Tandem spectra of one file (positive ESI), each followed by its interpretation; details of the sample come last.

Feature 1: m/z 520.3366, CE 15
{"ions": {"104.1073": [40, "C5H14NO+"], "124.9997": [177, "C2H6O4P+"], "166.0618": 25, "184.0730": [1000, "C5H15NO4P+"], "185.0762": 80}}
Assignment: lysophosphatidylcholine; LPC 18:2; C26H50NO7P; [M+H]+. Retention 2.9 min.

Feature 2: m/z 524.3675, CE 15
{"ions": {"104.1077": [205, "C5H14NO+"], "105.1112": 42, "124.9996": [263, "C2H6O4P+"], "184.0730": [1000, "C5H15NO4P+"], "185.0764": 167, "274.1515": 47, "308.1586": 42, "385.2703": [121, "C18H42O6P+ (loss of C8H13NO)"], "506.3555": 87, "524.3682": [200, "precursor"]}}
Assignment: [M+H]+ of LPC 18:0, C26H54NO7P (rule-based lipid annotation). Retention 3.0 min.

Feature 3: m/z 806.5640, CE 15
{"ions": {"125.0005": [79, "C2H6O4P+"], "184.0728": [1000, "C5H15NO4P+"], "185.0759": 61, "806.5633": [169, "precursor"]}}
Assignment: Level 3: PC 38:6 | C46H80NO8P | [M+H]+. Only the total of carbons and double bonds is known. Retention 3.0 min.

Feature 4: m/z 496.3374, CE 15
{"ions": {"104.1075": [200, "C5H14NO+"], "125.0001": [146, "C2H6O4P+"], "126.0229": 59, "166.0628": [50, "C5H13NO3P+"], "184.0732": [1000, "C5H15NO4P+"], "185.0744": 42, "313.2740": 39, "337.2509": 38, "478.3292": [65, "C24H49NO6P+ (loss of H2O)"], "496.3392": [113, "precursor"]}}
Assignment: Lipid: LPC 16:0 (C24H50NO7P, [M+H]+). The spectrum gives chain length, not branching or attachment site. Retention 3.1 min.

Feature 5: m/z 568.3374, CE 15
{"ions": {"104.1068": 28, "125.0002": [152, "C2H6O4P+"], "184.0734": [1000, "C5H15NO4P+"], "185.0739": 45, "551.3331": 30, "568.3319": 48}}
Assignment: [M+H]+ of LPC 22:6, C30H50NO7P (rule-based lipid annotation). Double-bond position and branching are not determined. Retention 3.3 min.

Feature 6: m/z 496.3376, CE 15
{"ions": {"104.1076": [226, "C5H14NO+"], "125.0005": [182, "C2H6O4P+"], "166.0625": [41, "C5H13NO3P+"], "184.0734": [1000, "C5H15NO4P+"], "185.0769": 58, "313.2736": [41, "C19H37O3+ (loss of C5H14NO4P)"], "478.3271": [91, "C24H49NO6P+ (loss of H2O)"], "496.3382": [204, "precursor"]}}
Assignment: Level 3: LPC 16:0 | C24H50NO7P | [M+H]+. Retention 3.4 min.

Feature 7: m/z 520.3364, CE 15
{"ions": {"104.1071": [96, "C5H14NO+"], "125.0004": [157, "C2H6O4P+"], "166.0631": [41, "C5H13NO3P+"], "184.0733": [1000, "C5H15NO4P+"], "185.0772": 52, "504.3399": 31, "506.3539": 22}}
Assignment: Lipid: LPC 18:2 (C26H50NO7P, [M+H]+). Double-bond position and branching are not determined. Retention 3.5 min.

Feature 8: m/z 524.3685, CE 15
{"ions": {"104.1073": [241, "C5H14NO+"], "125.0002": [174, "C2H6O4P+"], "166.0642": 29, "184.0735": [1000, "C5H15NO4P+"], "185.0770": 73, "341.3040": 38, "385.2713": [70, "C18H42O6P+ (loss of C8H13NO)"], "385.2812": 29, "506.3546": 81, "524.3686": [260, "precursor"]}}
Assignment: Lipid: LPC 18:0 (C26H54NO7P, [M+H]+). Branching and the place of the chain on the backbone are not determined. Retention 3.5 min.

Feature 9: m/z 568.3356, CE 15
{"ions": {"104.1070": [52, "C5H14NO+"], "125.0007": [161, "C2H6O4P+"], "166.0629": 28, "176.0311": 25, "184.0738": [1000, "C5H15NO4P+"], "185.0756": 56, "385.2733": 46, "429.3165": 27, "432.9671": 32, "568.3408": [57, "precursor"]}}
Assignment: Fragments are those of a lysophosphatidylcholine. Mass fits LPC 22:6, C30H50NO7P, as [M+H]+. The chain is known only by its carbons and double bonds. Retention 3.6 min.

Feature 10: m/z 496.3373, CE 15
{"ions": {"104.1074": [199, "C5H14NO+"], "124.9999": [178, "C2H6O4P+"], "126.0225": 25, "166.0626": [45, "C5H13NO3P+"], "184.0732": [1000, "C5H15NO4P+"], "185.0759": 62, "313.2725": [52, "C19H37O3+ (loss of C5H14NO4P)"], "337.2534": 24, "478.3277": [99, "C24H49NO6P+ (loss of H2O)"], "496.3383": [207, "precursor"]}}
Assignment: lysophosphatidylcholine; LPC 16:0; C24H50NO7P; [M+H]+. The spectrum gives chain length, not branching or attachment site. Retention 3.7 min.

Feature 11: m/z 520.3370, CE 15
{"ions": {"104.1070": [114, "C5H14NO+"], "124.9999": [129, "C2H6O4P+"], "166.0650": 29, "184.0733": [1000, "C5H15NO4P+"], "185.0757": 62, "502.3282": 23, "520.3344": [30, "precursor"]}}
Assignment: LPC 18:2, C26H50NO7P, [M+H]+; lysophosphatidylcholine by its class-specific fragments. Retention 3.8 min.

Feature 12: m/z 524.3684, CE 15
{"ions": {"104.1074": [318, "C5H14NO+"], "125.0003": [175, "C2H6O4P+"], "166.0625": [48, "C5H13NO3P+"], "184.0732": [1000, "C5H15NO4P+"], "185.0696": 22, "185.0753": 89, "341.3034": [53, "C21H41O3+ (loss of C5H14NO4P)"], "385.2745": [74, "C18H42O6P+ (loss of C8H13NO)"], "506.3563": 73, "524.3660": [270, "precursor"]}}
Assignment: Level 3: LPC 18:0 | C26H54NO7P | [M+H]+. Retention 3.8 min.

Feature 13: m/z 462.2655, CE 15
{"ions": {"126.0222": [1000, "C2H8NO3S+"], "131.0856": [388, "C10H11+"], "159.1163": [362, "C12H15+"], "171.1167": [459, "C13H15+"], "199.1492": [362, "C15H19+"], "209.1311": 449, "227.1405": 360, "319.2415": [630, "C24H31+ (loss of C2H9NO4S)"], "337.2508": [645, "C24H33O+ (loss of C2H7NO3S)"], "462.2650": [979, "precursor"]}}
Assignment: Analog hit: FA 18:3 amide of taurine | [M+H]+ | delta +76.0313 | +C6H4. Ion C26H40NO4S+, neutral C26H39NO4S. The formula is firmer than the structure. Retention 3.9 min.

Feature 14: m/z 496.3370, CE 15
{"ions": {"104.1072": [191, "C5H14NO+"], "124.9999": [170, "C2H6O4P+"], "126.0227": 32, "184.0733": [1000, "C5H15NO4P+"], "185.0762": 67, "313.2751": [53, "C19H37O3+ (loss of C5H14NO4P)"], "462.2637": 39, "478.3230": 47, "478.3325": [49, "C24H49NO6P+ (loss of H2O)"], "496.3370": [205, "precursor"]}}
Assignment: Fragments are those of a lysophosphatidylcholine. Mass fits LPC 16:0, C24H50NO7P, as [M+H]+. Retention 4.0 min.

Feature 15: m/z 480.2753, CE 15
{"ions": {"105.0703": [215, "C8H9+"], "126.0227": [1000, "C2H8NO3S+"], "157.1004": [310, "C12H13+"], "199.1503": 228, "209.1332": [357, "C16H17+"], "295.2419": [257, "C22H31+ (loss of C4H11NO5S)"], "319.2404": [381, "C24H31+ (loss of C2H11NO5S)"], "337.2496": 547, "349.4317": 284, "462.2654": [571, "C26H40NO4S+ (loss of H2O)"]}}
Assignment: Ion formula C26H42NO5S+; adduct and structure open. Likely class: Steroids and steroid derivatives. (p = 0.92). Retention 4.0 min.

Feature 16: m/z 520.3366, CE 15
{"ions": {"104.1079": [142, "C5H14NO+"], "125.0004": [157, "C2H6O4P+"], "166.0647": 31, "184.0732": [1000, "C5H15NO4P+"], "185.0765": 52, "502.3141": 21, "504.3497": 22, "520.3378": [41, "precursor"]}}
Assignment: [M+H]+ of LPC 18:2, C26H50NO7P (rule-based lipid annotation). Double-bond position and branching are not determined. Retention 4.1 min.

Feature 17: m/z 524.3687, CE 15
{"ions": {"104.1071": [197, "C5H14NO+"], "124.9992": [113, "C2H6O4P+"], "184.0731": [1000, "C5H15NO4P+"], "185.0780": 61, "250.7267": 60, "341.3063": [144, "C21H41O3+ (loss of C5H14NO4P)"], "366.7798": 62, "385.2721": [196, "C18H42O6P+ (loss of C8H13NO)"], "506.3590": [307, "C26H53NO6P+ (loss of H2O)"], "524.3718": [417, "precursor"]}}
Assignment: [M+H]+ of LPC 18:0, C26H54NO7P (rule-based lipid annotation). The spectrum gives chain length, not branching or attachment site. Retention 4.1 min.

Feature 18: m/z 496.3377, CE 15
{"ions": {"104.1076": [246, "C5H14NO+"], "125.0000": [194, "C2H6O4P+"], "166.0622": [50, "C5H13NO3P+"], "184.0736": [1000, "C5H15NO4P+"], "185.0761": 53, "209.1313": 39, "337.2529": [97, "C17H38O4P+ (loss of C7H13NO3)"], "462.2651": 84, "478.3232": 63, "496.3368": [219, "precursor"]}}
Assignment: Lipid: LPC 16:0 (C24H50NO7P, [M+H]+). The spectrum gives chain length, not branching or attachment site. Retention 4.2 min.

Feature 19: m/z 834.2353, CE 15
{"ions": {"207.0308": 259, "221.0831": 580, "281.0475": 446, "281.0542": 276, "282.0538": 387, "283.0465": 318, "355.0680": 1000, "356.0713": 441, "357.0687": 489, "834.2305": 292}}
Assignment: Not annotated. Retention 4.3 min.

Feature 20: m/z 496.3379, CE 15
{"ions": {"104.1073": [245, "C5H14NO+"], "125.0016": 128, "126.0224": 225, "184.0734": [1000, "C5H15NO4P+"], "209.1306": [67, "C9H22O3P+"], "337.2523": [107, "C17H38O4P+ (loss of C7H13NO3)"], "462.2628": 150, "463.2678": 64, "478.3283": [62, "C24H49NO6P+ (loss of H2O)"], "496.3377": [192, "precursor"]}}
Assignment: LPC 16:0, C24H50NO7P, [M+H]+; lysophosphatidylcholine by its class-specific fragments. The spectrum gives chain length, not branching or attachment site. Retention 4.5 min.

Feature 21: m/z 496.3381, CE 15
{"ions": {"104.1072": [469, "C5H14NO+"], "126.0234": 763, "131.0846": [252, "C10H11+"], "173.1320": [278, "C13H17+"], "184.0724": [615, "C5H15NO4P+"], "184.0780": 511, "209.1321": [414, "C16H17+"], "368.1855": [288, "C15H31NO7P+ (loss of C9H20)"], "396.1421": 763, "462.2627": 1000}}
Assignment: lysophosphatidylcholine; LPC 16:0; C24H50NO7P; [M+H]+. Retention 4.9 min.

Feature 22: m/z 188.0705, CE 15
{"ions": {"115.0548": [516, "C9H7+ (loss of C2H3NO2)"], "116.0593": 115, "117.0578": [241, "C8H7N+•"], "118.0658": [1000, "C8H8N+ (loss of C3H2O2)"], "128.0506": [187, "C9H6N+ (loss of C2H4O2)"], "141.0562": 121, "142.0672": 151, "143.0717": 719, "144.0754": 108, "146.0605": [253, "C9H8NO+ (loss of C2H2O)"]}}
Assignment: Ion formula C11H10NO2+; adduct and structure open. (p = 1.00). Retention 6.9 min.

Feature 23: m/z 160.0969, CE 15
{"ions": {"100.0757": [1000, "C5H10NO+ (loss of C2H4O2)"], "101.0781": 207, "101.0824": 35, "114.0921": [57, "C6H12NO+ (loss of CH2O2)"], "160.0967": [915, "precursor"]}}
Assignment: Likely formula C7H13NO3 ([M+H]+, ion C7H14NO3+). (p = 0.97). Retention 8.9 min.

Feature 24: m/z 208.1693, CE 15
{"ions": {"105.0719": 95, "107.0618": 84, "162.0915": 97, "176.1051": 105, "178.1238": [336, "C11H16NO+ (loss of C2H6)"], "192.1385": [1000, "C12H18NO+ (loss of CH4)"], "193.1396": 145, "193.1452": [398, "C12H19NO+•"], "194.1485": 260, "208.1698": [717, "precursor"]}}
Assignment: Ion formula C13H22NO+; adduct and structure open. This ion alone may not settle the call. (p = 0.90). Retention 10.2 min.

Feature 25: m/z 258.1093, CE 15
{"ions": {"104.1076": [977, "C5H14NO+ (loss of C3H7O5P)"], "105.1102": 82, "108.0819": 32, "125.0004": [1000, "C2H6O4P+ (loss of C6H15NO2)"], "126.0053": 33, "143.9716": 33, "166.0625": [284, "C5H13NO3P+ (loss of C3H8O3)"], "184.0732": [285, "C5H15NO4P+ (loss of C3H6O2)"], "185.0757": 37, "198.9732": 48}}
Assignment: Ion formula C8H21NO6P+; adduct and structure open. (p = 1.00). Retention 10.6 min.

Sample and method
MS platform: Waters SYNAPT G2-S
